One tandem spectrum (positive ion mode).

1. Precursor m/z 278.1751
≤ 10 %: m/z 207.0561 / 206.0544 / 151.0750 / 133.0647 [C9H9O+ (C7H15NO2 lost)] / 121.0647 [C8H9O+ (C8H15NO2 lost)] / 108.0525 / 107.0490 [C7H7O+ (C9H17NO2 lost)] / 91.0539 / 70.0650 [C4H8N+] / 69.0697 [C5H9+]
10–40 %: m/z 104.1068 [C5H14NO+ (C11H10O2 lost)] / 88.0643
> 40 %: m/z 105.0697 [C8H9+ (C8H15NO3 lost)] / 87.0632 / 86.0962 [C5H12N+ (C11H12O3 lost)] / 86.0598 [C4H8NO+ (C12H16O2 lost)]
Result: Ion formula C16H24NO3+; adduct and structure open. Confidence 0.97. RT 7.9 min.

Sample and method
Organism or sample type: Piper
MS platform: Orbitrap ID-X
Preparation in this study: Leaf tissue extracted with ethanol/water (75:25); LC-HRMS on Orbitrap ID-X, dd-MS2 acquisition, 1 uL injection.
Extract: ethanol/water 75:25
Method: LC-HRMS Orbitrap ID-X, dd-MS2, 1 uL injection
Material: leaf
Title: Piper Plants LC-HRMS Screening
